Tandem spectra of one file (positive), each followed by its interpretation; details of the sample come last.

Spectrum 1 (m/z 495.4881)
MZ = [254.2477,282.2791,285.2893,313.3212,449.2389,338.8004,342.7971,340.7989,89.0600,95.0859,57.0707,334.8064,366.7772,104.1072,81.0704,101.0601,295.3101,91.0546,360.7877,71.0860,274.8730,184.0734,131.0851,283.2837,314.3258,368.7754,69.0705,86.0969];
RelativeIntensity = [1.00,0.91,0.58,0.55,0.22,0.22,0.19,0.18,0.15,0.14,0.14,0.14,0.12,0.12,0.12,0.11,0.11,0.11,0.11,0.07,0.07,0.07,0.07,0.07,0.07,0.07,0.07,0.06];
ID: Likely formula C31H62N2O2 ([M+H]+, ion C31H63N2O2+). Retention time: 2771 s.
Possible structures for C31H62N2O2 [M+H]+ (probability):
  CCCCCCCCCCCCCC(=O)N(C)CCCN(C)C(=O)CCCCCCCCCCC (in silico) 0.16
  not listed 0.84
Fragment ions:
  57.0707: C4H9+
  69.0705: C5H9+
  71.0860: C5H11+
  81.0704: C6H9+
  86.0969: C5H12N+
  91.0546: C7H7+
  95.0859: C7H11+
  101.0601: C5H9O2+
  104.1072: C5H14NO+
  131.0851: C10H11+
  254.2477: C16H32NO+
  282.2791: C18H36NO+
  313.3212: C19H41N2O+

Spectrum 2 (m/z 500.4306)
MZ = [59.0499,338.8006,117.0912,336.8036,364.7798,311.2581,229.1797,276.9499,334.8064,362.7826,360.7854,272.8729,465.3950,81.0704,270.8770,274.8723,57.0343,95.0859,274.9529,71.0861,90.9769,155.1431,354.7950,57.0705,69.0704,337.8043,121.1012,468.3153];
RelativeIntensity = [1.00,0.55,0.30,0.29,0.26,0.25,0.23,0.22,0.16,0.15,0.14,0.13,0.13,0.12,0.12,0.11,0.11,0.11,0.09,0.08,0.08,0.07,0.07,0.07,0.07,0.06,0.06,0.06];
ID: Fragments are those of a diacylglycerol. Mass fits DG 10:0_16:1, C29H54O5, as [M+NH4]+. Retention time: 2774 s.
Fragment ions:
  57.0343: C3H5O+
  57.0705: C4H9+
  59.0499: C3H7O+
  69.0704: C5H9+
  71.0861: C5H11+
  81.0704: C6H9+
  95.0859: C7H11+
  117.0912: C6H13O2+
  121.1012: C9H13+
  155.1431: C10H19O+
  229.1797: C13H25O3+
  311.2581: C19H35O3+
  465.3950: C29H53O4+ (H2O + NH3 lost)

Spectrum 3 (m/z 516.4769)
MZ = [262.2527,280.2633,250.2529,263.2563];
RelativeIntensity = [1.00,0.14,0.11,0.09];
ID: Composition C34H62NO2+; not identified further. Retention time: 2988 s.
Fragment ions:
  250.2529: C17H32N+
  262.2527: C18H32N+
  280.2633: C18H34NO+

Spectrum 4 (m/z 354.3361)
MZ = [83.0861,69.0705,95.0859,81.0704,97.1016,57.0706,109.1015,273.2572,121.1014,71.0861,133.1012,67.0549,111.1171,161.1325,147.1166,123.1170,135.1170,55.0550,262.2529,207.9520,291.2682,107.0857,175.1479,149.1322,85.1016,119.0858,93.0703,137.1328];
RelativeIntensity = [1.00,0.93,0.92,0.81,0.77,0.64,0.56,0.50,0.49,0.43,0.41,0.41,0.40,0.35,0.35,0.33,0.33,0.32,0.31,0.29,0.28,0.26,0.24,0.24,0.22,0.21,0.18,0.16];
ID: Composition C22H44NO2+; not identified further. Retention time: 2694 s.
Fragment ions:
  55.0550: C4H7+
  57.0706: C4H9+
  67.0549: C5H7+
  69.0705: C5H9+
  71.0861: C5H11+
  81.0704: C6H9+
  83.0861: C6H11+
  85.1016: C6H13+
  93.0703: C7H9+
  95.0859: C7H11+
  97.1016: C7H13+
  107.0857: C8H11+
  109.1015: C8H13+
  111.1171: C8H15+
  119.0858: C9H11+
  121.1014: C9H13+
  123.1170: C9H15+
  133.1012: C10H13+
  135.1170: C10H15+
  137.1328: C10H17+
  147.1166: C11H15+
  149.1322: C11H17+
  161.1325: C12H17+
  175.1479: C13H19+
  273.2572: C20H33+ (C2H11NO2 lost)
  291.2682: C20H35O+ (C2H9NO lost)

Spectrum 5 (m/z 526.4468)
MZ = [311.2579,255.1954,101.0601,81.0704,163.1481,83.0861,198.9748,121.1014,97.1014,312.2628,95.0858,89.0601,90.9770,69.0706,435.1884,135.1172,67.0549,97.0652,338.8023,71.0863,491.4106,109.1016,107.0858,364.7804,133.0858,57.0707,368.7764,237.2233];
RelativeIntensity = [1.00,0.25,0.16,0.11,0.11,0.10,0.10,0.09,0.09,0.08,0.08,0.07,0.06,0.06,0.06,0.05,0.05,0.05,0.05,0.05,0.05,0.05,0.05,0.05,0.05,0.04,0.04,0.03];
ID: Head-group and chain ions give diacylglycerol: DG 12:1_16:1, C31H56O5, [M+NH4]+. Retention time: 2950 s.
Fragment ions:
  57.0707: C4H9+
  67.0549: C5H7+
  69.0706: C5H9+
  71.0863: C5H11+
  81.0704: C6H9+
  83.0861: C6H11+
  95.0858: C7H11+
  97.0652: C6H9O+
  97.1014: C7H13+
  101.0601: C5H9O2+
  107.0858: C8H11+
  109.1016: C8H13+
  121.1014: C9H13+
  135.1172: C10H15+
  163.1481: C12H19+
  255.1954: C15H27O3+
  311.2579: C19H35O3+
  491.4106: C31H55O4+ (H2O + NH3 lost)

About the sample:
Species: Bathymodiolus azoricus
Acquired on: Q Exactive
Preparation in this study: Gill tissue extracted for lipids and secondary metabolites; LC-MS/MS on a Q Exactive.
Run details: material: gill tissue
Study: Bathymodiolus comp
Keywords: metabolomics
